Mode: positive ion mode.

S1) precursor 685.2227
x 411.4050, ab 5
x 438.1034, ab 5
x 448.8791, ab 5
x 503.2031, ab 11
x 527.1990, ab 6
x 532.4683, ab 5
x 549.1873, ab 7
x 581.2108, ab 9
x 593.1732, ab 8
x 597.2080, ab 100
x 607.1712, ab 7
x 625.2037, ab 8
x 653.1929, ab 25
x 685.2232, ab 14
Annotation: No confident match or formula. RT = 389 s

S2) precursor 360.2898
x 81.0698, ab 15, label C6H9+
x 83.0855, ab 19, label C6H11+
x 95.0854, ab 17, label C7H11+
x 97.1012, ab 19, label C7H13+
x 105.0698, ab 96, label C8H9+
x 109.1010, ab 14, label C8H13+
x 122.0963, ab 100, label C8H12N+
x 123.1167, ab 13, label C9H15+
x 133.1008, ab 16, label C10H13+
x 147.1164, ab 17, label C11H15+
x 203.1794, ab 29, label C15H23+
x 221.1898, ab 17, label C15H25O+
x 239.2008, ab 16, label C15H27O2+
x 360.2901, ab 20, label precursor
Annotation: The ion is C23H38NO2+. RT = 393 s

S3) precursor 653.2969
x 417.4338, ab 4
x 465.2281, ab 30
x 479.2440, ab 7
x 480.2511, ab 10
x 503.2443, ab 42
x 515.9486, ab 4
x 535.2695, ab 55
x 561.2470, ab 10
x 566.2491, ab 7
x 579.2589, ab 99, label C34H35N4O5+
x 593.2707, ab 6
x 594.2861, ab 25
x 621.2704, ab 37, label C36H37N4O6+
x 653.2971, ab 100, label precursor
Annotation: Likely formula C37H40N4O7 ([M+H]+, ion C37H41N4O7+). RT = 395 s.
Possible structures for C37H40N4O7 [M+H]+ (probability): C=Cc1c(C)c2cc3nc(c4c5nc(cc6[nH]c(cc1[nH]2)c(C)c6CC)C(C)=C5C(=O)OC4(OC)C(=O)OC)C(CCC(=O)OC)C3C: 0.16; C=Cc1c2[nH]c(c1C)C=C1N=C(C(=C(O)C(=O)OC)C3=NC(=CC4=NC(=C2)C(C)=C4CC)C(C)=C3C(=O)OC)C(CCC(=O)OC)C1C: 0.16; CCC1=C(C=O)c2cc3[nH]c(cc4nc(c5c6[nH]c(cc1n2)c(C)c6C(=O)C5(OC)C(=O)OC)C(CCC(=O)OC)C4C)c(C)c3CC (in silico): 0.03; something else: 0.65

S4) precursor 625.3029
x 105.8991, ab 2
x 191.9240, ab 2
x 381.2545, ab 2, label C24H33N2O2+
x 465.2278, ab 9
x 479.2408, ab 12
x 480.2547, ab 3, label C32H34NO3+
x 493.2589, ab 5, label C31H33N4O2+
x 533.2519, ab 3, label C30H35N3O6+•
x 537.2446, ab 3
x 551.2671, ab 8
x 552.2724, ab 28
x 565.2801, ab 22, label C34H37N4O4+
x 625.3017, ab 100, label precursor
Annotation: Likely formula C36H40N4O6 ([M+H]+, ion C36H41N4O6+). RT = 397 s.
Possible structures for C36H40N4O6 [M+H]+ (probability): COC(=O)CCC1=C(C)c2cc3[nH]c(cc3C)cc3[nH]c(cc4nc(cc1n2)C(CCC(=O)OC)=C4C)c(CCC(=O)OC)c3C: 0.10; COC(=O)CCC1=C(C)c2cc3[nH]c(cc4[nH]c(cc5nc(cc1n2)C(CCC(=O)OC)=C5C)c(=C(C)O)c4C)c(=C(C)O)c3C: 0.03; something else: 0.87

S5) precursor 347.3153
x 75.0443, ab 100, label C3H7O2+
x 80.9484, ab 7
x 81.0701, ab 7, label C6H9+
x 83.0855, ab 45, label C6H11+
x 93.0542, ab 8, label C3H9O3+
x 95.0850, ab 7, label C7H11+
x 97.1012, ab 62, label C7H13+
x 101.9743, ab 6
x 111.1166, ab 27, label C8H15+
x 123.0070, ab 6
x 253.2382, ab 7
Annotation: Likely formula C20H42O4 ([M+H]+, ion C20H43O4+). RT = 397 s.
Possible structures for C20H42O4 [M+H]+ (probability): 3-(2-hydroxyheptadecoxy)propane-1,2-diol, CCCCCCCCCCCCCCCC(O)COCC(O)CO: 0.09; 1-O-(2R-methoxy-hexadecyl)-glycerol, CCCCCCCCCCCCCCC(COCC(O)CO)OC: 0.03; something else: 0.88

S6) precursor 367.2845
x 81.0699, ab 10, label C6H9+
x 95.0855, ab 12, label C7H11+
x 99.0804, ab 11, label C6H11O+
x 105.0696, ab 8, label C8H9+
x 109.0648, ab 14, label C7H9O+
x 109.1013, ab 8, label C8H13+
x 119.0856, ab 11, label C9H11+
x 165.1272, ab 50, label C11H17O+
x 209.1899, ab 13, label C14H25O+
x 289.2513, ab 19, label C20H33O+
x 307.2621, ab 7, label C20H35O2+
x 317.2476, ab 100, label C21H33O2+
x 335.2566, ab 24, label C21H35O3+
x 349.2738, ab 56, label C22H37O3+
Annotation: The ion is C22H39O4+. RT = 405 s

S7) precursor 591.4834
x 81.0700, ab 65, label C6H9+
x 83.0857, ab 68, label C6H11+
x 85.0285, ab 17, label C4H5O2+
x 95.0855, ab 69, label C7H11+
x 97.1013, ab 100, label C7H13+
x 109.0284, ab 18, label C6H5O2+
x 109.1013, ab 56, label C8H13+
x 111.1169, ab 72, label C8H15+
x 123.1167, ab 26, label C9H15+
x 125.1322, ab 29, label C9H17+
x 137.1324, ab 21, label C10H17+
x 141.0542, ab 21, label C7H9O3+
x 361.3830, ab 22
x 379.3939, ab 74, label C26H51O+
Annotation: Likely formula C33H66O8 ([M+H]+, ion C33H67O8+). RT = 407 s

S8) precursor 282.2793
x 81.0699, ab 31, label C6H9+
x 83.0856, ab 53, label C6H11+
x 95.0854, ab 29, label C7H11+
x 97.1013, ab 42, label C7H13+
x 109.1012, ab 26, label C8H13+
x 111.0806, ab 19, label C7H11O+
x 111.1166, ab 26, label C8H15+
x 114.0914, ab 22, label C6H12NO+
x 121.1013, ab 25
x 135.1171, ab 26, label C10H15+
x 149.1326, ab 19, label C11H17+
x 247.2420, ab 43, label C18H31+
x 265.2525, ab 36, label C18H33O+
x 282.2791, ab 100, label precursor
Annotation: FA 18:1 amide, C18H35NO, [M+H]+ (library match). RT = 408 s

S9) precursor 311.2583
x 81.0701, ab 82, label C6H9+
x 83.0856, ab 13, label C6H11+
x 85.1013, ab 14
x 93.0698, ab 12, label C7H9+
x 95.0855, ab 100, label C7H11+
x 107.0855, ab 11, label C8H11+
x 109.1012, ab 81, label C8H13+
x 113.0959, ab 19, label C7H13O+
x 121.1013, ab 18
x 123.1169, ab 24, label C9H15+
x 125.0958, ab 17, label C8H13O+
x 133.1008, ab 13, label C10H13+
x 135.1167, ab 12, label C10H15+
x 279.2319, ab 79, label C18H31O2+
Annotation: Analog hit: FA 18:2;O | [M+H]+ | delta +14.0157 | +CH2. So [M+H]+ of C19H34O3. Most simply one more CH2 (methylated form or homolog), position undetermined. Treat the relationship as a lead only. RT = 409 s

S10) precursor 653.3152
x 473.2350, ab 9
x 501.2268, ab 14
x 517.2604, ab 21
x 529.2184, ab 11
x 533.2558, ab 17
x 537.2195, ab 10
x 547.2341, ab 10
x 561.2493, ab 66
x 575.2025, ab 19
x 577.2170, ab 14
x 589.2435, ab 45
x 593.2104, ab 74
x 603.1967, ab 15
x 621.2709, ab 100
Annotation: Unassigned. RT = 410 s

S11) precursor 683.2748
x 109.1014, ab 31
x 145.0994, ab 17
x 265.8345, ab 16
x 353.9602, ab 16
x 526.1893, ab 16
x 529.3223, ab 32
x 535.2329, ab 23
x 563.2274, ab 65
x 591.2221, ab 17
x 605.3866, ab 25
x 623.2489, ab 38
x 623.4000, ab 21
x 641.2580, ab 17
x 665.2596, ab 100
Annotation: Unassigned. RT = 416 s

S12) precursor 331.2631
x 81.0701, ab 23, label C6H9+
x 91.0543, ab 14, label C7H7+
x 93.0698, ab 19, label C7H9+
x 95.0853, ab 21, label C7H11+
x 109.1011, ab 22, label C8H13+
x 119.0853, ab 19, label C9H11+
x 121.1010, ab 25
x 133.1011, ab 21, label C10H13+
x 135.1169, ab 17, label C10H15+
x 147.1170, ab 17, label C11H15+
x 161.1329, ab 31, label C12H17+
x 175.1481, ab 22, label C13H19+
x 189.1637, ab 17, label C14H21+
x 331.2628, ab 100, label precursor
Annotation: The ion is C22H35O2+. Likely class: Fatty Acyls. RT = 426 s

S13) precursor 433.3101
x 81.0700, ab 41, label C6H9+
x 93.0698, ab 73, label C7H9+
x 95.0855, ab 60, label C7H11+
x 105.0698, ab 50, label C8H9+
x 107.0854, ab 61, label C8H11+
x 109.1015, ab 42, label C8H13+
x 119.0855, ab 100, label C9H11+
x 121.1012, ab 67
x 131.0855, ab 65, label C10H11+
x 133.1010, ab 66, label C10H13+
x 145.1010, ab 87, label C11H13+
x 157.1013, ab 57, label C12H13+
x 159.1169, ab 41, label C12H15+
x 173.1328, ab 32, label C13H17+
Annotation: The ion is C30H41O2+. RT = 435 s

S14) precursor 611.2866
x 80.0422, ab 3
x 153.0111, ab 3
x 238.2371, ab 3
x 421.2374, ab 8
x 465.2274, ab 10
x 491.2093, ab 5
x 503.2430, ab 21
x 535.2712, ab 16, label C33H35N4O3+
x 567.2973, ab 100, label C34H39N4O4+
x 593.2722, ab 12
x 611.2852, ab 78, label precursor
Annotation: Likely formula C35H38N4O6 ([M+H]+, ion C35H39N4O6+). RT = 437 s.
Possible structures for C35H38N4O6 [M+H]+ (probability): CCC1c2cc3[nH]c4c(c3C)C(=O)C(C(=O)O)c4c3nc(cc4[nH]c(cc(n2)C1C)c(C(C)=O)c4C)C(C)C3CCC(=O)OC: 0.19; CCC1c2cc3[nH]c4c(c3C)C(=O)C(C(=O)OC)c4c3nc(cc4[nH]c(cc(n2)C1C)c(C(C)=O)c4C)C(C)C3CCC(=O)O: 0.04; something else: 0.77

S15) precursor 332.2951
x 81.0701, ab 2
x 95.0855, ab 4, label C7H11+
x 105.0699, ab 100, label C8H9+
x 107.0646, ab 2
x 109.1013, ab 2
x 122.0964, ab 89, label C8H12N+
x 149.0594, ab 7
x 158.8630, ab 2
x 195.9706, ab 6
x 332.2950, ab 78, label precursor
Annotation: Likely formula C22H37NO ([M+H]+, ion C22H38NO+). RT = 442 s.
Possible structures for C22H37NO [M+H]+ (probability): phenylethylamide 331, CCCCCCCCCCCCCC(=O)NCCc1ccccc1: 0.30; something else: 0.70

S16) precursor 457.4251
x 81.0700, ab 74, label C6H9+
x 83.0856, ab 48, label C6H11+
x 95.0855, ab 100, label C7H11+
x 97.1012, ab 46, label C7H13+
x 109.1012, ab 65, label C8H13+
x 111.1168, ab 25, label C8H15+
x 121.1011, ab 21
x 123.1167, ab 31, label C9H15+
x 135.1167, ab 26, label C10H15+
x 149.1326, ab 16, label C11H17+
x 345.3521, ab 16, label C25H45+
x 385.3825, ab 24, label C28H49+
x 403.3925, ab 23, label C28H51O+
x 421.4031, ab 15, label C28H53O2+
Annotation: Likely formula C28H56O4 ([M+H]+, ion C28H57O4+). RT = 448 s.
Possible structures for C28H56O4 [M+H]+ (probability): 2-[1,2,2-tris(2-hydroxyethyl)cycloicosyl]ethanol, OCCC1(CCO)CCCCCCCCCCCCCCCCCCC1(CCO)CCO: 0.17; [1,2,2-tris(hydroxymethyl)cyclotetracosyl]methanol, OCC1(CO)CCCCCCCCCCCCCCCCCCCCCCC1(CO)CO: 0.04; something else: 0.79

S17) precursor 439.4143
x 81.0700, ab 91, label C6H9+
x 83.0856, ab 49, label C6H11+
x 93.0699, ab 18, label C7H9+
x 95.0855, ab 100, label C7H11+
x 97.1011, ab 46, label C7H13+
x 107.0855, ab 16, label C8H11+
x 109.1011, ab 69, label C8H13+
x 111.1167, ab 18, label C8H15+
x 121.1011, ab 21
x 123.1167, ab 33, label C9H15+
x 135.1167, ab 34, label C10H15+
x 149.1323, ab 25, label C11H17+
x 385.3827, ab 27, label C28H49+
x 403.3932, ab 28, label C28H51O+
Annotation: The ion is C28H55O3+. RT = 455 s

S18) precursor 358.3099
x 79.0545, ab 2
x 81.0700, ab 3
x 83.0855, ab 4
x 95.0854, ab 3
x 97.1012, ab 3
x 105.0698, ab 100, label C8H9+
x 121.1008, ab 2
x 122.0963, ab 66, label C8H12N+
x 135.1166, ab 2
x 148.0754, ab 5, label C9H10NO+
x 190.1223, ab 2
x 204.1383, ab 2
x 218.1544, ab 2
x 358.3102, ab 67, label precursor
Annotation: Likely formula C24H39NO ([M+H]+, ion C24H40NO+). RT = 456 s

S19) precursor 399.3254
x 95.0854, ab 5, label C7H11+
x 145.1010, ab 3
x 173.0960, ab 66, label C12H13O+
x 175.1116, ab 30, label C12H15O+
x 187.1109, ab 4, label C13H15O+
x 191.1064, ab 100, label C12H15O2+
x 201.1267, ab 8, label C14H17O+
x 213.1275, ab 8, label C15H17O+
x 215.1429, ab 8, label C15H19O+
x 227.1430, ab 7, label C16H19O+
x 229.1583, ab 4, label C16H21O+
x 241.1584, ab 6, label C17H21O+
x 381.3148, ab 46, label C27H41O+
x 399.3256, ab 41, label precursor
Annotation: Likely formula C27H42O2 ([M+H]+, ion C27H43O2+). RT = 457 s.
Possible structures for C27H42O2 [M+H]+ (probability): CC(C)CCCC(C)C1CCC2C3=C(CCC21C)C1(C)CCC(O)CC1=CC3=O: 0.44; CC1=C(C=CC2=CCCC3(C)C2CCC3C(C)CCCC(C)C)CC(O)CC1=O: 0.06; something else: 0.50

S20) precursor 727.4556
x 105.0698, ab 12, label C8H9+
x 107.0852, ab 11, label C8H11+
x 119.0850, ab 24, label C9H11+
x 133.0645, ab 100, label C9H9O+
x 147.1167, ab 44, label C11H15+
x 157.1015, ab 13, label C12H13+
x 171.1168, ab 11, label C13H15+
x 173.1322, ab 13, label C13H17+
x 183.1171, ab 8, label C14H15+
x 185.1322, ab 14, label C14H17+
x 197.1329, ab 10, label C15H17+
x 201.1279, ab 8, label C14H17O+
x 203.1430, ab 75, label C14H19O+
x 215.1427, ab 8, label C15H19O+
Annotation: Likely formula C46H62O7 ([M+H]+, ion C46H63O7+). Likely class: Prenol lipids. RT = 462 s

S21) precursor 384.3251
x 81.0700, ab 7, label C6H9+
x 83.0855, ab 6, label C6H11+
x 95.0854, ab 9, label C7H11+
x 97.1011, ab 4
x 105.0698, ab 100, label C8H9+
x 109.1010, ab 5, label C8H13+
x 122.0964, ab 68, label C8H12N+
x 123.1169, ab 3
x 148.0756, ab 5, label C9H10NO+
x 190.1229, ab 3
x 204.1378, ab 3
x 218.1537, ab 3
x 338.3418, ab 4
x 384.3258, ab 24, label precursor
Annotation: Likely formula C26H41NO ([M+H]+, ion C26H42NO+). RT = 474 s

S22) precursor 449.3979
x 81.0336, ab 36, label C5H5O+
x 81.0700, ab 26, label C6H9+
x 91.0542, ab 11, label C7H7+
x 93.0698, ab 13, label C7H9+
x 95.0492, ab 11, label C6H7O+
x 95.0855, ab 30, label C7H11+
x 109.1012, ab 17, label C8H13+
x 119.0854, ab 13, label C9H11+
x 121.1010, ab 12
x 133.1009, ab 14, label C10H13+
x 137.0957, ab 11, label C9H13O+
x 371.3303, ab 24, label C26H43O+
x 387.3614, ab 12, label C27H47O+
x 389.3411, ab 100, label C26H45O2+
Annotation: Ion formula probably C29H53O3+. RT = 478 s

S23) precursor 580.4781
x 81.0700, ab 82, label C6H9+
x 83.0856, ab 50, label C6H11+
x 85.1012, ab 18, label C6H13+
x 95.0855, ab 100, label C7H11+
x 97.1011, ab 76, label C7H13+
x 109.1011, ab 72, label C8H13+
x 111.1167, ab 43, label C8H15+
x 123.1167, ab 41, label C9H15+
x 125.1322, ab 15, label C9H17+
x 137.1326, ab 25, label C10H17+
x 151.1483, ab 14, label C11H19+
x 347.3648, ab 20
x 365.3780, ab 33
x 383.3877, ab 29, label C25H51O2+
Annotation: Likely formula C31H62O8 ([M+NH4]+, ion C31H66NO8+). RT = 479 s.
Possible structures for C31H62O8 [M+NH4]+ (probability): CC(O)CCCCCCCCCCCCCCCCCCCCC(O)CCOC1OC(CO)C(O)C(O)C1O (in silico): 0.12; something else: 0.88

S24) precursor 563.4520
x 81.0700, ab 76, label C6H9+
x 83.0856, ab 37, label C6H11+
x 85.1011, ab 9, label C6H13+
x 95.0855, ab 100, label C7H11+
x 97.1011, ab 67, label C7H13+
x 109.1010, ab 42, label C8H13+
x 111.1166, ab 31, label C8H15+
x 123.1162, ab 31, label C9H15+
x 125.1323, ab 7, label C9H17+
x 137.1325, ab 13, label C10H17+
x 151.1479, ab 8, label C11H19+
x 347.3672, ab 8
x 365.3781, ab 10, label C25H49O+
x 383.3894, ab 9, label C25H51O2+
Annotation: Likely formula C31H62O8 ([M+H]+, ion C31H63O8+). RT = 479 s.
Possible structures for C31H62O8 [M+H]+ (probability): CC(O)CCCCCCCCCCCCCCCCCCCCC(O)CCOC1OC(CO)C(O)C(O)C1O (in silico): 0.12; something else: 0.88

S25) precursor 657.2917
x 494.2714, ab 9
x 495.2335, ab 10
x 508.2466, ab 16
x 509.2571, ab 14, label C33H35NO4+•
x 510.2654, ab 17, label C33H36NO4+
x 511.2727, ab 12, label C33H37NO4+•
x 537.2487, ab 50
x 538.2556, ab 18, label C29H36N3O7+
x 553.2863, ab 16
x 581.2747, ab 22, label C34H37N4O5+
x 583.2568, ab 10, label C33H35N4O6+
x 597.2701, ab 46, label C34H37N4O6+
x 613.3006, ab 59, label C35H41N4O6+
x 625.2649, ab 100, label C35H37N4O7+
Annotation: Likely formula C36H40N4O8 ([M+H]+, ion C36H41N4O8+). RT = 480 s

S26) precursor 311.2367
x 81.0700, ab 31, label C6H9+
x 93.0698, ab 94, label C7H9+
x 95.0491, ab 63, label C6H7O+
x 95.0854, ab 100, label C7H11+
x 97.0647, ab 36, label C6H9O+
x 105.0698, ab 55, label C8H9+
x 107.0854, ab 59, label C8H11+
x 109.1011, ab 44, label C8H13+
x 119.0855, ab 76, label C9H11+
x 121.1011, ab 75
x 133.1010, ab 49, label C10H13+
x 145.1010, ab 48, label C11H13+
x 157.1008, ab 30, label C12H13+
x 159.1168, ab 58, label C12H15+
Annotation: The ion is C22H31O+. RT = 480 s

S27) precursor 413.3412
x 83.0856, ab 5, label C6H11+
x 97.1011, ab 4, label C7H13+
x 145.1006, ab 4, label C11H13+
x 173.0959, ab 65, label C12H13O+
x 175.1116, ab 32, label C12H15O+
x 191.1064, ab 100, label C12H15O2+
x 201.1273, ab 7, label C14H17O+
x 213.1265, ab 7, label C15H17O+
x 215.1430, ab 10, label C15H19O+
x 227.1431, ab 7, label C16H19O+
x 229.1591, ab 5, label C16H21O+
x 241.1586, ab 7, label C17H21O+
x 395.3306, ab 65, label C28H43O+
x 413.3406, ab 59, label precursor
Annotation: Likely formula C28H44O2 ([M+H]+, ion C28H45O2+). RT = 483 s.
Possible structures for C28H44O2 [M+H]+ (probability): CC(C)C(C)CCC(C)C1CCC2C3=C(CCC21C)C1(C)CCC(O)CC1=CC3=O (in silico): 0.20; something else: 0.80

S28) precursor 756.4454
x 118.0859, ab 1, label C5H12NO2+
x 153.0521, ab 2
x 205.1194, ab 3, label C9H13N6+
x 246.0909, ab 1, label C17H12NO+
x 335.1822, ab 2
x 371.2550, ab 2
x 416.2218, ab 1
x 430.2384, ab 1
x 444.2541, ab 10
x 594.3577, ab 7
x 608.3731, ab 2
x 626.3842, ab 10
x 738.4319, ab 1, label C39H57FN7O6+
x 756.4469, ab 100, label precursor
Annotation: Formula C39H58FN7O7 ([M+H]+), rings plus double bonds: 14. No structure assigned. RT = 486 s

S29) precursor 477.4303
x 81.0336, ab 40, label C5H5O+
x 81.0700, ab 30, label C6H9+
x 91.0542, ab 14, label C7H7+
x 93.0699, ab 12, label C7H9+
x 95.0491, ab 14, label C6H7O+
x 95.0855, ab 37, label C7H11+
x 97.1012, ab 11, label C7H13+
x 109.1012, ab 18, label C8H13+
x 119.0854, ab 16, label C9H11+
x 121.1011, ab 14
x 133.1011, ab 15, label C10H13+
x 399.3619, ab 21, label C28H47O+
x 415.3930, ab 15, label C29H51O+
x 417.3724, ab 100, label C28H49O2+
Annotation: Likely formula C31H56O3 ([M+H]+, ion C31H57O3+). RT = 486 s

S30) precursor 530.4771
x 81.0336, ab 16, label C5H5O+
x 81.0700, ab 12, label C6H9+
x 95.0855, ab 16, label C7H11+
x 109.1011, ab 8, label C8H13+
x 119.0855, ab 7, label C9H11+
x 121.1011, ab 7
x 133.1010, ab 7, label C10H13+
x 137.0960, ab 5, label C9H13O+
x 389.3782, ab 5
x 399.3617, ab 13, label C28H47O+
x 415.3931, ab 12, label C29H51O+
x 417.3724, ab 100, label C28H49O2+
x 433.4042, ab 9, label C29H53O2+
x 459.4195, ab 16, label C31H55O2+
Annotation: Likely formula C31H60O5 ([M+NH4]+, ion C31H64NO5+). RT = 489 s

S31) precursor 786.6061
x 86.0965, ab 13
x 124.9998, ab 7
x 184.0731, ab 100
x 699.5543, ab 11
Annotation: Unknown. RT = 496 s

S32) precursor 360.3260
x 85.1011, ab 3
x 95.0853, ab 3
x 105.0699, ab 100, label C8H9+
x 122.0964, ab 55, label C8H12N+
x 360.3259, ab 59, label precursor
Annotation: Likely formula C24H41NO ([M+H]+, ion C24H42NO+). RT = 505 s.
Possible structures for C24H41NO [M+H]+ (probability): C16 0 N-Acyl 2-phenylethylamine, CCCCCCCCCCCCCCCC(=O)NCCc1ccccc1: 0.30; something else: 0.70

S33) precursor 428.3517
x 93.0699, ab 12, label C7H9+
x 105.0699, ab 55, label C8H9+
x 107.0856, ab 17, label C8H11+
x 111.0440, ab 94, label C6H7O2+
x 121.1010, ab 18
x 122.0963, ab 61, label C8H12N+
x 167.1065, ab 21, label C10H15O2+
x 181.1215, ab 16, label C11H17O2+
x 195.1374, ab 18, label C12H19O2+
x 223.1697, ab 15, label C14H23O2+
x 237.1846, ab 13, label C15H25O2+
x 251.2000, ab 13, label C16H27O2+
x 410.3437, ab 15
x 428.3525, ab 100, label precursor
Annotation: Likely formula C28H45NO2 ([M+H]+, ion C28H46NO2+). RT = 508 s

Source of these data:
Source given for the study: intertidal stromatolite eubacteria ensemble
Instrument: Q Exactive
Preparation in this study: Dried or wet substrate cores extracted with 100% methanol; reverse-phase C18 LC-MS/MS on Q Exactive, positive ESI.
Core depth: middle
Setting: Middle of pool
Extract: methanol (100%)
Material: stromatolite substrate core
Time: day 2
Method: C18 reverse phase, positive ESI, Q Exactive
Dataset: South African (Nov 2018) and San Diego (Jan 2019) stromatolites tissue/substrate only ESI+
